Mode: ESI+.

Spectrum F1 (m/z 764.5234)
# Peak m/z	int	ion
109.101	26	C8H13+
119.085	20	C9H11+
133.103	12
147.121	15
149.135	10
203.178	18	C15H23+
263.242	12
269.222	11
330.280	15	C22H36NO+
337.272	49	C21H37O3+
338.281	15
623.502	100	C41H67O4+
624.506	36
625.523	17	C41H69O4+
Interpretation: Composition C43H75NO8P+; not identified further. Likely class: Glycerophospholipids. Confidence 0.99. tR 575 s.

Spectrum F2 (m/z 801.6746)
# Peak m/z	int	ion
184.073	15
383.330	2
401.341	100	C27H45O2+
402.345	28
403.348	4
Interpretation: Composition C54H89O4+; not identified further. Likely class: Steroids and steroid derivatives. Confidence 1.00. tR 561 s.

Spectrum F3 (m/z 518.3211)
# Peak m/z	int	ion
82.077	2
86.093	5
104.105	17
109.101	2
124.999	8
146.981	19	C2H5NaO4P+
184.074	100
185.074	8
206.057	3
257.251	3
258.106	3
313.272	20	C19H37O3+
314.270	3
459.248	6	C21H41NaO7P+ (loss of C3H9N)
Interpretation: Composition C24H50NNaO7P+; not identified further. Likely class: Glycerophospholipids. Confidence 1.00. tR 396 s.

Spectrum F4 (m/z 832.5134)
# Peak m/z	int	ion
108.088	11
109.063	12
175.146	11
184.071	58
185.130	16
203.182	25
215.180	9	C16H23+
269.220	23
270.226	11
361.275	43	C23H37O3+
374.269	12	C23H36NO3+
647.504	100
648.509	45
649.517	9	C43H69O4+
Interpretation: [M+H]+ of PS 40:8, C46H74NO10P (rule-based lipid annotation). tR 790 s.

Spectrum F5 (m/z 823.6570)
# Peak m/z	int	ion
184.074	28
185.072	3
339.292	2
401.347	2
423.225	2
423.257	4
423.322	100
424.328	30
425.326	6
441.329	20	C27H46NaO3+
442.336	12
821.552	2
Interpretation: Composition C54H88NaO4+; not identified further. Likely class: Steroids and steroid derivatives. Confidence 0.94. tR 559 s.

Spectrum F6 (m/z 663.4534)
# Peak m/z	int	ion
147.117	4
383.142	5	C22H24O4P+
439.149	4
439.201	36	C26H32O4P+
440.189	4
495.263	100	C30H40O4P+
496.272	25
497.280	4
551.326	62	C34H48O4P+
552.329	19
553.334	5
607.388	32	C38H56O4P+ (loss of C4H8)
608.390	14
609.390	4
Interpretation: Tris(2,4-di-tert-butylphenyl)phosphate, C42H63O4P, [M+H]+, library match (level 2). SMILES CC(C)(C)c1ccc(OP(=O)(Oc2ccc(C(C)(C)C)cc2C(C)(C)C)Oc2ccc(C(C)(C)C)cc2C(C)(C)C)c(C(C)(C)C)c1. Compound class: Organic acids and derivatives / Organic phosphoric acids and derivatives. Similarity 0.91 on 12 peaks. tR 706 s.

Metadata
Species: Mus musculus
MS platform: maXis
Study design: Blood samples from antibiotic-treated mice were profiled by mass spectrometry.
Sample metadata: material: blood; method: maXis qTOF
Dataset: Antibiotic Mice blood 2.11.19
MassIVE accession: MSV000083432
